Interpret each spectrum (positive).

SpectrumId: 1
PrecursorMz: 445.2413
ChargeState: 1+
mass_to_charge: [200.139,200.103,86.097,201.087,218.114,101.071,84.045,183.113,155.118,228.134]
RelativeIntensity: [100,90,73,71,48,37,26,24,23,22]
Ion C18H33N6O7+, likely [M+H]+ of C18H32N6O7; structure open. Likely class: Polypeptides. Eluted at 2.1 min.
Annotated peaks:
- 84.045 C4H6NO+
- 86.097 C5H12N+
- 101.071 C4H9N2O+
- 155.118 C8H15N2O+
- 183.113 C9H15N2O2+
- 200.103 C8H14N3O3+
- 200.139 C9H18N3O2+
- 201.087 C8H13N2O4+
- 218.114 C8H16N3O4+
- 228.134 C10H18N3O3+

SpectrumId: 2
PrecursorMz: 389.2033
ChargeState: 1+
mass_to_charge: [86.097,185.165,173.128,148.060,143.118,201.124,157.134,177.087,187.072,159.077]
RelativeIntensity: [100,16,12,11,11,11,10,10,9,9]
Ion C16H29N4O7+, likely [M+H]+ of C16H28N4O7; structure open. Eluted at 2.2 min.
Annotated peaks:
- 86.097 C5H12N+
- 143.118 C7H15N2O+
- 148.060 C5H10NO4+
- 157.134 C8H17N2O+
- 159.077 C6H11N2O3+
- 173.128 C8H17N2O2+
- 177.087 C6H13N2O4+
- 185.165 C10H21N2O+
- 187.072 C7H11N2O4+
- 201.124 C9H17N2O3+

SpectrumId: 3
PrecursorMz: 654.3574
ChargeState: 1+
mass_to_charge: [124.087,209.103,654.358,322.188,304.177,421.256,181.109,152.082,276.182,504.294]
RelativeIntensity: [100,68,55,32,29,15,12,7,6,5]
Ion C28H48N9O9+, likely [M+H]+ of C28H47N9O9; structure open. Likely class: Carboxylic acids and derivatives. Eluted at 2.2 min.
Annotated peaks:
- 124.087 C6H10N3+
- 152.082 C7H10N3O+
- 181.109 C8H13N4O+
- 209.103 C9H13N4O2+
- 276.182 C14H22N5O+
- 304.177 C15H22N5O2+
- 322.188 C15H24N5O3+
- 504.294 C24H38N7O5+
- 654.358 precursor

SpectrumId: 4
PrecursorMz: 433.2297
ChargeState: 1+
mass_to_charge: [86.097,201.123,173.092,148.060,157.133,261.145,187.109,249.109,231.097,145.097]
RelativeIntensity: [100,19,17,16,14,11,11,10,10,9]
Ion C18H33N4O8+, likely [M+H]+ of C18H32N4O8; structure open. Eluted at 2.2 min.
Annotated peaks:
- 86.097 C5H12N+
- 145.097 C6H13N2O2+
- 148.060 C5H10NO4+
- 157.133 C8H17N2O+
- 173.092 C7H13N2O3+
- 187.109 C8H15N2O3+
- 201.123 C9H17N2O3+
- 231.097 C9H15N2O5+
- 249.109 C9H17N2O6+
- 261.145 C11H21N2O5+

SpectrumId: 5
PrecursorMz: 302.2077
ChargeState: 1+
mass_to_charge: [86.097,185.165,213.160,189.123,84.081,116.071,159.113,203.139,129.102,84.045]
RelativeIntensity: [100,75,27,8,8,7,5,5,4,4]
Ion C14H28N3O4+, likely [M+H]+ of C14H27N3O4; structure open. Eluted at 2.2 min.
Annotated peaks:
- 84.081 C5H10N+
- 86.097 C5H12N+
- 116.071 C5H10NO2+
- 129.102 C6H13N2O+
- 159.113 C7H15N2O2+
- 185.165 C10H21N2O+
- 189.123 C8H17N2O3+
- 203.139 C9H19N2O3+ (C5H9NO lost)
- 213.160 C11H21N2O2+ (C3H7NO2 lost)

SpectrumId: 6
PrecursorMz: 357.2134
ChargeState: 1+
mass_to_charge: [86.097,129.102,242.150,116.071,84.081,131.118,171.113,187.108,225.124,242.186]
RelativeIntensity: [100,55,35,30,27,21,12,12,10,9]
Ion C16H29N4O5+, likely [M+H]+ of C16H28N4O5; structure open. Eluted at 2.2 min.
Structure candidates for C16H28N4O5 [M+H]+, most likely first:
- Ile-Gln-Pro, CCC(C)C(N)C(=O)NC(CCC(N)=O)C(=O)N1CCCC1C(=O)O 0.29
- Leu-Gln-Pro, CC(C)CC(N)C(=O)NC(CCC(N)=O)C(=O)N1CCCC1C(=O)O 0.06
- something else 0.65
Annotated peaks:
- 84.081 C5H10N+
- 86.097 C5H12N+
- 116.071 C5H10NO2+
- 129.102 C6H13N2O+
- 131.118 C6H15N2O+
- 171.113 C8H15N2O2+
- 187.108 C8H15N2O3+
- 225.124 C11H17N2O3+
- 242.150 C11H20N3O3+
- 242.186 C12H24N3O2+

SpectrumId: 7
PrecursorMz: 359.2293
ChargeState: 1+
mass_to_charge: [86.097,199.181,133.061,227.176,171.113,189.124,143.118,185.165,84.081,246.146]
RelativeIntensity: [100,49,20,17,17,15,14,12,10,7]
Ion C16H31N4O5+, likely [M+H]+ of C16H30N4O5; structure open. Likely class: Polypeptides. Eluted at 2.3 min.
Annotated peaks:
- 84.081 C5H10N+
- 86.097 C5H12N+
- 133.061 C4H9N2O3+
- 143.118 C7H15N2O+
- 171.113 C8H15N2O2+
- 185.165 C10H21N2O+
- 189.124 C8H17N2O3+
- 199.181 C11H23N2O+
- 227.176 C12H23N2O2+
- 246.146 C10H20N3O4+

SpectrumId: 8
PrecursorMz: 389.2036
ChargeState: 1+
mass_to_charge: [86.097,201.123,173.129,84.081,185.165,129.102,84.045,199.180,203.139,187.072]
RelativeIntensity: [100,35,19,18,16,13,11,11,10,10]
Ion C16H29N4O7+, likely [M+H]+ of C16H28N4O7; structure open. Eluted at 2.3 min.
Annotated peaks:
- 84.045 C4H6NO+
- 84.081 C5H10N+
- 86.097 C5H12N+
- 129.102 C6H13N2O+
- 173.129 C8H17N2O2+
- 185.165 C10H21N2O+
- 187.072 C7H11N2O4+
- 199.180 C11H23N2O+
- 201.123 C9H17N2O3+
- 203.139 C9H19N2O3+

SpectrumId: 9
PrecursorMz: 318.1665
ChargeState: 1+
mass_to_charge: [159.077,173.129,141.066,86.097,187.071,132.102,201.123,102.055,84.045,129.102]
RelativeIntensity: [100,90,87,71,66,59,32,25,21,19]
Ion C13H24N3O6+, likely [M+H]+ of C13H23N3O6; structure open. Eluted at 2.3 min.
Annotated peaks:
- 84.045 C4H6NO+
- 86.097 C5H12N+
- 102.055 C4H8NO2+
- 129.102 C6H13N2O+
- 132.102 C6H14NO2+
- 141.066 C6H9N2O2+
- 159.077 C6H11N2O3+
- 173.129 C8H17N2O2+
- 187.071 C7H11N2O4+
- 201.123 C9H17N2O3+

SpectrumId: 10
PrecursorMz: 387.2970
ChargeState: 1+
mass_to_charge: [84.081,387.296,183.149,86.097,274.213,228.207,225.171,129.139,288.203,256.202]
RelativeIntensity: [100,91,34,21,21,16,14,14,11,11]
Ion C19H39N4O4+, likely [M+H]+ of C19H38N4O4; structure open. Eluted at 2.3 min.
Annotated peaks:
- 84.081 C5H10N+
- 86.097 C5H12N+
- 129.139 C7H17N2+
- 183.149 C10H19N2O+
- 225.171 C11H21N4O+
- 228.207 C12H26N3O+
- 256.202 C13H26N3O2+
- 274.213 C13H28N3O3+
- 387.296 precursor

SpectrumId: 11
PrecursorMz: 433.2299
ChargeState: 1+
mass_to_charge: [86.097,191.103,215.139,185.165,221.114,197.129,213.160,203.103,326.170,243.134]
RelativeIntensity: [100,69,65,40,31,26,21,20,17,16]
Ion C18H33N4O8+, likely [M+H]+ of C18H32N4O8; structure open. Eluted at 2.4 min.
Annotated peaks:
- 86.097 C5H12N+
- 185.165 C10H21N2O+
- 191.103 C7H15N2O4+
- 197.129 C10H17N2O2+
- 203.103 C8H15N2O4+
- 213.160 C11H21N2O2+
- 215.139 C10H19N2O3+
- 221.114 C8H17N2O5+
- 243.134 C11H19N2O4+
- 326.170 C15H24N3O5+

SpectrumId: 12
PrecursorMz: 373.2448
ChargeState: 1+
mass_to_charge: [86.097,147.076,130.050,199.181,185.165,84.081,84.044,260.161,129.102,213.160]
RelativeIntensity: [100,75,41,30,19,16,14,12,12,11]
Ion C17H33N4O5+, likely [M+H]+ of C17H32N4O5; structure open. Eluted at 2.4 min.
Annotated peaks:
- 84.044 C4H6NO+
- 84.081 C5H10N+
- 86.097 C5H12N+
- 129.102 C6H13N2O+
- 130.050 C5H8NO3+
- 147.076 C5H11N2O3+
- 185.165 C10H21N2O+
- 199.181 C11H23N2O+
- 213.160 C11H21N2O2+
- 260.161 C11H22N3O4+

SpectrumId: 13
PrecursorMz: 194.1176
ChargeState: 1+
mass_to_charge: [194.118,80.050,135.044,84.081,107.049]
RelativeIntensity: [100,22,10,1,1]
Ion C11H16NO2+, likely [M+H]+ of C11H15NO2; structure open. Eluted at 2.4 min.
Annotated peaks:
- 80.050 C5H6N+
- 84.081 C5H10N+
- 135.044 C8H7O2+ (C3H9N lost)
- 194.118 precursor

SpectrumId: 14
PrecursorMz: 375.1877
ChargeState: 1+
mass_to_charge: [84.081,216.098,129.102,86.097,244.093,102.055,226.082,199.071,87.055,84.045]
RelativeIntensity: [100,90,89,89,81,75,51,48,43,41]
Ion C15H27N4O7+, likely [M+H]+ of C15H26N4O7; structure open. Eluted at 2.4 min.
Structure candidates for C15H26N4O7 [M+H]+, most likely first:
- Asn-Glu-Ile, CCC(C)C(NC(=O)C(CCC(=O)O)NC(=O)C(N)CC(N)=O)C(=O)O 0.09
- Asn-Glu-Leu, CC(C)CC(NC(=O)C(CCC(=O)O)NC(=O)C(N)CC(N)=O)C(=O)O 0.06
- something else 0.85
Annotated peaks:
- 84.045 C4H6NO+
- 84.081 C5H10N+
- 86.097 C5H12N+
- 87.055 C3H7N2O+
- 102.055 C4H8NO2+
- 129.102 C6H13N2O+
- 199.071 C8H11N2O4+
- 216.098 C8H14N3O4+
- 226.082 C9H12N3O4+
- 244.093 C9H14N3O5+

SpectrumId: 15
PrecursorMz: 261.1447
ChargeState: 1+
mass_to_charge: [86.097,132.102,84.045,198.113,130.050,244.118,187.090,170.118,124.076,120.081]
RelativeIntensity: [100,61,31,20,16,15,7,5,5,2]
[M+H]+ of gamma-Glutamylleucine (C11H20N2O5); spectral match. CC(C)CC(N=C(O)CCC(N)C(=O)O)C(=O)O Isomers are not excluded. Eluted at 2.4 min.
Annotated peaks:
- 84.045 C4H6NO+
- 86.097 C5H12N+
- 130.050 C5H8NO3+
- 132.102 C6H14NO2+
- 170.118 C9H16NO2+ (C2H5NO3 lost)
- 198.113 C10H16NO3+ (CH5NO2 lost)
- 244.118 C11H18NO5+ (NH3 lost)

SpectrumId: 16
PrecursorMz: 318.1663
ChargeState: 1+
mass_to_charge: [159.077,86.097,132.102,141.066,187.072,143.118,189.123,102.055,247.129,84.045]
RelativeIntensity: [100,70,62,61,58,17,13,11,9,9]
Ion C13H24N3O6+, likely [M+H]+ of C13H23N3O6; structure open. Eluted at 2.4 min.
Annotated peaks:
- 84.045 C4H6NO+
- 86.097 C5H12N+
- 102.055 C4H8NO2+
- 132.102 C6H14NO2+
- 141.066 C6H9N2O2+
- 143.118 C7H15N2O+
- 159.077 C6H11N2O3+
- 187.072 C7H11N2O4+
- 189.123 C8H17N2O3+
- 247.129 C10H19N2O5+ (C3H5NO lost)

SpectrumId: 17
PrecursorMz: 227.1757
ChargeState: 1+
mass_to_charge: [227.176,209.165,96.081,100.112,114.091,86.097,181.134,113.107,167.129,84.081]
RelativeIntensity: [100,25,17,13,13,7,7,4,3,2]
The ion is C12H23N2O2+. Eluted at 2.4 min.
Annotated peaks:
- 84.081 C5H10N+
- 86.097 C5H12N+
- 96.081 C6H10N+
- 100.112 C6H14N+
- 113.107 C6H13N2+
- 114.091 C6H12NO+
- 181.134 C10H17N2O+ (C2H6O lost)
- 209.165 C12H21N2O+ (H2O lost)
- 227.176 precursor

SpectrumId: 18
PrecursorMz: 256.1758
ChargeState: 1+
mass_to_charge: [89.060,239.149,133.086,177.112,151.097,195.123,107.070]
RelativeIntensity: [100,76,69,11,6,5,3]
C10H22O6, seen as [M+NH4]+; assigned to pentaethylene glycol, OCCOCCOCCOCCOCCO. Eluted at 2.5 min.
Structure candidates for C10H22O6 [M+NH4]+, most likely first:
- pentaethylene glycol, OCCOCCOCCOCCOCCO 0.91
- something else 0.09
Annotated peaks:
- 89.060 C4H9O2+ (piece *CCOCCO)
- 133.086 C6H13O3+ (piece *CCOCCOCCO)
- 151.097 C6H15O4+ (piece *OCCOCCOCCO)
- 177.112 C8H17O4+ (piece *CCOCCOCCOCCO)
- 195.123 C8H19O5+ (piece *OCCOCCOCCOCCO)
- 239.149 C10H23O6+ (NH3 lost)

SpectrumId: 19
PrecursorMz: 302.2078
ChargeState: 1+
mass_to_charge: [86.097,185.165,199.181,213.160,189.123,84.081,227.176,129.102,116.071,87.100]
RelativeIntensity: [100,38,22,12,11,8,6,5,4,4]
Ion C14H28N3O4+, likely [M+H]+ of C14H27N3O4; structure open. Eluted at 2.5 min.
Annotated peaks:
- 84.081 C5H10N+
- 86.097 C5H12N+
- 116.071 C5H10NO2+
- 129.102 C6H13N2O+
- 185.165 C10H21N2O+
- 189.123 C8H17N2O3+
- 199.181 C11H23N2O+
- 213.160 C11H21N2O2+ (C3H7NO2 lost)
- 227.176 C12H23N2O2+ (C2H5NO2 lost)

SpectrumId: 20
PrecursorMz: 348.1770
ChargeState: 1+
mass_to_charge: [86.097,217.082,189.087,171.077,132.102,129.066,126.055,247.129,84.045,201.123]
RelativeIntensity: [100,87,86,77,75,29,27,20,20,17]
Ion C14H26N3O7+, likely [M+H]+ of C14H25N3O7; structure open. Eluted at 2.5 min.
Annotated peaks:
- 84.045 C4H6NO+
- 86.097 C5H12N+
- 126.055 C6H8NO2+
- 129.066 C5H9N2O2+
- 132.102 C6H14NO2+
- 171.077 C7H11N2O3+
- 189.087 C7H13N2O4+
- 201.123 C9H17N2O3+
- 217.082 C8H13N2O5+
- 247.129 C10H19N2O5+

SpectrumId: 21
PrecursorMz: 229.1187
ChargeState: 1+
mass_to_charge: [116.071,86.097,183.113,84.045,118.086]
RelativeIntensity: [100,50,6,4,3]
Ion C10H17N2O4+, likely [M+H]+ of C10H16N2O4; structure open. Eluted at 2.5 min.
Structure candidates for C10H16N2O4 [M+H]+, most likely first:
- Pyroglutamylvaline, CC(C)C(NC(=O)C1CCC(=O)N1)C(=O)O 0.24
- Hydroxyprolyl-Proline, O=C(O)C1CCCN1C(=O)C1CC(O)CN1 0.03
- CC(C)C(N)C(=O)N1C(=O)CCC1C(=O)O 0.03
- something else 0.70
Annotated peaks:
- 86.097 C5H12N+
- 116.071 C5H10NO2+
- 183.113 C9H15N2O2+ (CH2O2 lost)

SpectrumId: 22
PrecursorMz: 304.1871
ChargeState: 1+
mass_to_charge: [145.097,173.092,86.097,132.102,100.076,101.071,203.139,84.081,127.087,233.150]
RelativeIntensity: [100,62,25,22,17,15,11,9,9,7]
Ion C13H26N3O5+, likely [M+H]+ of C13H25N3O5; structure open. Eluted at 2.5 min.
Structure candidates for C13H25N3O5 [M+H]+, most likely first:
- Ala-Thr-Leu, CC(C)CC(NC(=O)C(NC(=O)C(C)N)C(C)O)C(=O)O 0.10
- Thr-Ala-Leu, CC(C)CC(NC(=O)C(C)NC(=O)C(N)C(C)O)C(=O)O 0.06
- Ala-Thr-Ile, CCC(C)C(NC(=O)C(NC(=O)C(C)N)C(C)O)C(=O)O 0.04
- something else 0.80
Annotated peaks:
- 84.081 C5H10N+
- 86.097 C5H12N+
- 100.076 C5H10NO+
- 101.071 C4H9N2O+
- 127.087 C6H11N2O+
- 132.102 C6H14NO2+
- 145.097 C6H13N2O2+
- 173.092 C7H13N2O3+
- 203.139 C9H19N2O3+
- 233.150 C10H21N2O4+ (C3H5NO lost)

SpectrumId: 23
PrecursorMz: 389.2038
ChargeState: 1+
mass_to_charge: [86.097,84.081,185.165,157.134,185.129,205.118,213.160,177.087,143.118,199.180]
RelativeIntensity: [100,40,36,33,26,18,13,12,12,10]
Ion C16H29N4O7+, likely [M+H]+ of C16H28N4O7; structure open. Eluted at 2.6 min.
Annotated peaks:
- 84.081 C5H10N+
- 86.097 C5H12N+
- 143.118 C7H15N2O+
- 157.134 C8H17N2O+
- 177.087 C6H13N2O4+
- 185.129 C9H17N2O2+
- 185.165 C10H21N2O+
- 199.180 C11H23N2O+
- 205.118 C8H17N2O4+
- 213.160 C11H21N2O2+

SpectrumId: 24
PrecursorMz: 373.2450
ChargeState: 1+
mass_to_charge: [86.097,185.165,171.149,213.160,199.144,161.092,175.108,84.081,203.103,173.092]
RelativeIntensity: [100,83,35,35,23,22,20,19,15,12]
Ion C17H33N4O5+, likely [M+H]+ of C17H32N4O5; structure open. Eluted at 2.6 min.
Structure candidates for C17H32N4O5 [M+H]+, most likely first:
- CC(C)CC(N)C(=O)NC(C(=O)NC(C)C(=O)NC(C)C(=O)O)C(C)C (in silico) 0.04
- CC(C)CC(NC(=O)C(N)C(C)C)C(=O)NC(C)C(=O)NC(C)C(=O)O (in silico) 0.04
- CCC(C)C(NC(=O)C(N)C(C)C)C(=O)NC(C)C(=O)NC(C)C(=O)O (in silico) 0.03
- something else 0.89
Annotated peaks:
- 84.081 C5H10N+
- 86.097 C5H12N+
- 161.092 C6H13N2O3+
- 171.149 C9H19N2O+
- 173.092 C7H13N2O3+
- 175.108 C7H15N2O3+
- 185.165 C10H21N2O+
- 199.144 C10H19N2O2+
- 203.103 C8H15N2O4+
- 213.160 C11H21N2O2+

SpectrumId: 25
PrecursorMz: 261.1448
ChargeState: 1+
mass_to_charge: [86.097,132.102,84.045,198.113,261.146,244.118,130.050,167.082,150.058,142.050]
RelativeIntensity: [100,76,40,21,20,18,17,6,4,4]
The ion is C11H21N2O5+. Possibly formed in the source. Eluted at 2.6 min.
Annotated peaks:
- 84.045 C4H6NO+
- 86.097 C5H12N+
- 130.050 C5H8NO3+
- 132.102 C6H14NO2+
- 142.050 C6H8NO3+
- 167.082 C8H11N2O2+ (C3H10O3 lost)
- 198.113 C10H16NO3+ (CH5NO2 lost)
- 244.118 C11H18NO5+ (NH3 lost)
- 261.146 precursor

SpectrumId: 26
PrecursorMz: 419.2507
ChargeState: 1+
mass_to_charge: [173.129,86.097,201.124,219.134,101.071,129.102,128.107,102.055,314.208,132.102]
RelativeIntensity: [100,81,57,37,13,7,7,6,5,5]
Ion C18H35N4O7+, likely [M+H]+ of C18H34N4O7; structure open. Eluted at 2.6 min.
Annotated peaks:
- 86.097 C5H12N+
- 101.071 C4H9N2O+
- 102.055 C4H8NO2+
- 128.107 C7H14NO+
- 129.102 C6H13N2O+
- 132.102 C6H14NO2+
- 173.129 C8H17N2O2+
- 201.124 C9H17N2O3+
- 219.134 C9H19N2O4+
- 314.208 C15H28N3O4+

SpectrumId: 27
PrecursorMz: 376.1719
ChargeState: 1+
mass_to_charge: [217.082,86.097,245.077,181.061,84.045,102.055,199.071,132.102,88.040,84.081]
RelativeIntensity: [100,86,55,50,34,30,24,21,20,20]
Ion C15H26N3O8+, likely [M+H]+ of C15H25N3O8; structure open. Likely class: Polypeptides. Eluted at 2.7 min.
Structure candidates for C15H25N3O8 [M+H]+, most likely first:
- Asp-Glu-Leu, CC(C)CC(NC(=O)C(CCC(=O)O)NC(=O)C(N)CC(=O)O)C(=O)O 0.10
- Asp-Glu-Ile, CCC(C)C(NC(=O)C(CCC(=O)O)NC(=O)C(N)CC(=O)O)C(=O)O 0.07
- Glu-Asp-Ile, CCC(C)C(NC(=O)C(CC(=O)O)NC(=O)C(N)CCC(=O)O)C(=O)O 0.04
- something else 0.79
Annotated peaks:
- 84.045 C4H6NO+
- 84.081 C5H10N+
- 86.097 C5H12N+
- 88.040 C3H6NO2+
- 102.055 C4H8NO2+
- 132.102 C6H14NO2+
- 181.061 C8H9N2O3+
- 199.071 C8H11N2O4+
- 217.082 C8H13N2O5+
- 245.077 C9H13N2O6+

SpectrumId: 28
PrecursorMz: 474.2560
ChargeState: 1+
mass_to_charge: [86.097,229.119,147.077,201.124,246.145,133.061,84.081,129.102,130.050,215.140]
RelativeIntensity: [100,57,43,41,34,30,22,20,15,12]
The ion is C20H36N5O8+. Eluted at 2.7 min.
Annotated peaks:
- 84.081 C5H10N+
- 86.097 C5H12N+
- 129.102 C6H13N2O+
- 130.050 C5H8NO3+
- 133.061 C4H9N2O3+
- 147.077 C5H11N2O3+
- 201.124 C9H17N2O3+
- 215.140 C10H19N2O3+
- 229.119 C10H17N2O4+
- 246.145 C10H20N3O4+

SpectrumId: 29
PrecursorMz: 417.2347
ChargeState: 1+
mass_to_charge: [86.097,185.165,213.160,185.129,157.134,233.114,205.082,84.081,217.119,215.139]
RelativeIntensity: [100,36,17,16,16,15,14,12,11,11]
Ion C18H33N4O7+, likely [M+H]+ of C18H32N4O7; structure open. Eluted at 2.7 min.
Annotated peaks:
- 84.081 C5H10N+
- 86.097 C5H12N+
- 157.134 C8H17N2O+
- 185.129 C9H17N2O2+
- 185.165 C10H21N2O+
- 205.082 C7H13N2O5+
- 213.160 C11H21N2O2+
- 215.139 C10H19N2O3+
- 217.119 C9H17N2O4+
- 233.114 C9H17N2O5+

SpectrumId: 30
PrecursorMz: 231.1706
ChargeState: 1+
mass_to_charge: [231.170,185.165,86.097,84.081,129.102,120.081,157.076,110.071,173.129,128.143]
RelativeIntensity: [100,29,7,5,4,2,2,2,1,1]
Ion C11H23N2O3+, likely [M+H]+ of C11H22N2O3; structure open. Likely class: Carboxylic acids and derivatives. Eluted at 2.8 min.
Structure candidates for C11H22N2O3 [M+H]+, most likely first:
- CCCCNCC(=O)NC(C(=O)O)C(C)C 0.26
- Leucylvaline, CC(C)CC(N)C(=O)NC(C(=O)O)C(C)C 0.03
- CC(C)CC(NC(=O)CNC(C)C)C(=O)O 0.03
- Valylleucine, CC(C)CC(NC(=O)C(N)C(C)C)C(=O)O 0.03
- something else 0.65
Annotated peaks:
- 84.081 C5H10N+
- 86.097 C5H12N+
- 120.081 C8H10N+
- 128.143 C8H18N+
- 129.102 C6H13N2O+
- 173.129 C8H17N2O2+ (C3H6O lost)
- 185.165 C10H21N2O+ (CH2O2 lost)
- 231.170 precursor

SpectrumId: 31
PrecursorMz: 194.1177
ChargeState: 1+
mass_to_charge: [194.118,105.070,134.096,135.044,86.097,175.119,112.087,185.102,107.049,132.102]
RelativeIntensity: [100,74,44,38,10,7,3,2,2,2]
Ion C11H16NO2+, likely [M+H]+ of C11H15NO2; structure open. Eluted at 2.8 min.
Structure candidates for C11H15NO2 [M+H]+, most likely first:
- 3-(2-phenylethylamino)propanoic acid, O=C(O)CCNCCc1ccccc1 0.34
- something else 0.66
Annotated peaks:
- 86.097 C5H12N+
- 105.070 C8H9+ (C3H7NO2 lost)
- 134.096 C9H12N+ (C2H4O2 lost)
- 135.044 C8H7O2+ (C3H9N lost)
- 194.118 precursor

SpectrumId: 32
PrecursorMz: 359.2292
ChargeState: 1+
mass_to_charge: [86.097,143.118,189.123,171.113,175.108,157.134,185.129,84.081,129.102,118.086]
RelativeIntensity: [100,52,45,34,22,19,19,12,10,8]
Ion C16H31N4O5+, likely [M+H]+ of C16H30N4O5; structure open. Eluted at 2.8 min.
Annotated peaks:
- 84.081 C5H10N+
- 86.097 C5H12N+
- 118.086 C5H12NO2+
- 129.102 C6H13N2O+
- 143.118 C7H15N2O+
- 157.134 C8H17N2O+
- 171.113 C8H15N2O2+
- 175.108 C7H15N2O3+
- 185.129 C9H17N2O2+
- 189.123 C8H17N2O3+

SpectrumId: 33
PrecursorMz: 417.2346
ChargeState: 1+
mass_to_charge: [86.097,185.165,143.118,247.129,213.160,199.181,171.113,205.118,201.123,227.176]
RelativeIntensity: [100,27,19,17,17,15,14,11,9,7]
Ion C18H33N4O7+, likely [M+H]+ of C18H32N4O7; structure open. Eluted at 2.9 min.
Annotated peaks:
- 86.097 C5H12N+
- 143.118 C7H15N2O+
- 171.113 C8H15N2O2+
- 185.165 C10H21N2O+
- 199.181 C11H23N2O+
- 201.123 C9H17N2O3+
- 205.118 C8H17N2O4+
- 213.160 C11H21N2O2+
- 227.176 C12H23N2O2+
- 247.129 C10H19N2O5+

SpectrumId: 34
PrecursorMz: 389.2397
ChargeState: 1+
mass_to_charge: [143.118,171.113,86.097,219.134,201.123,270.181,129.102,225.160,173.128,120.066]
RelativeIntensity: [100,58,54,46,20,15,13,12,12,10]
Ion C17H33N4O6+, likely [M+H]+ of C17H32N4O6; structure open. Eluted at 2.9 min.
Annotated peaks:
- 86.097 C5H12N+
- 120.066 C4H10NO3+
- 129.102 C6H13N2O+
- 143.118 C7H15N2O+
- 171.113 C8H15N2O2+
- 173.128 C8H17N2O2+
- 201.123 C9H17N2O3+
- 219.134 C9H19N2O4+
- 225.160 C12H21N2O2+
- 270.181 C13H24N3O3+

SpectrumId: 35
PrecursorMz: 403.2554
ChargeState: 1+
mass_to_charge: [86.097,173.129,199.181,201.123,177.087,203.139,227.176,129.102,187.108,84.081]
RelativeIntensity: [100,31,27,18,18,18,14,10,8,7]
Best ion formula, uncertain: C18H35N4O6+. Eluted at 2.9 min.
Annotated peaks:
- 84.081 C5H10N+
- 86.097 C5H12N+
- 129.102 C6H13N2O+
- 173.129 C8H17N2O2+
- 177.087 C6H13N2O4+
- 187.108 C8H15N2O3+
- 199.181 C11H23N2O+
- 201.123 C9H17N2O3+
- 203.139 C9H19N2O3+
- 227.176 C12H23N2O2+

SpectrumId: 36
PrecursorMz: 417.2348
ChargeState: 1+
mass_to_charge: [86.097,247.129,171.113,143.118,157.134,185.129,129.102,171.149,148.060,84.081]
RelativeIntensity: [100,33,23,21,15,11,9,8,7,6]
Ion C18H33N4O7+, likely [M+H]+ of C18H32N4O7; structure open. Eluted at 3.0 min.
Annotated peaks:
- 84.081 C5H10N+
- 86.097 C5H12N+
- 129.102 C6H13N2O+
- 143.118 C7H15N2O+
- 148.060 C5H10NO4+
- 157.134 C8H17N2O+
- 171.113 C8H15N2O2+
- 171.149 C9H19N2O+
- 185.129 C9H17N2O2+
- 247.129 C10H19N2O5+

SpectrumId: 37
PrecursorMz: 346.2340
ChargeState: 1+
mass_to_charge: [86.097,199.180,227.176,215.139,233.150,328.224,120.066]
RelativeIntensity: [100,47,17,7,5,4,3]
Ion C16H32N3O5+, likely [M+H]+ of C16H31N3O5; structure open. Likely class: Polypeptides. Eluted at 3.0 min.
Annotated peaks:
- 86.097 C5H12N+
- 199.180 C11H23N2O+
- 215.139 C10H19N2O3+
- 227.176 C12H23N2O2+
- 233.150 C10H21N2O4+
- 328.224 C16H30N3O4+ (H2O lost)

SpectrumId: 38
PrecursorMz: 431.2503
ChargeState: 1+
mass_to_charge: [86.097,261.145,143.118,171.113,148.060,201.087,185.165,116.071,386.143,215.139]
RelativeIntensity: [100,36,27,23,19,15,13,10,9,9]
Ion C19H35N4O7+, likely [M+H]+ of C19H34N4O7; structure open. Eluted at 3.0 min.
Annotated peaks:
- 86.097 C5H12N+
- 116.071 C5H10NO2+
- 143.118 C7H15N2O+
- 148.060 C5H10NO4+
- 171.113 C8H15N2O2+
- 185.165 C10H21N2O+
- 201.087 C8H13N2O4+
- 215.139 C10H19N2O3+
- 261.145 C11H21N2O5+

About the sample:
Species named by the depositors: Coral
Acquired on: Q Exactive
Title: Coral Organelles
Accession: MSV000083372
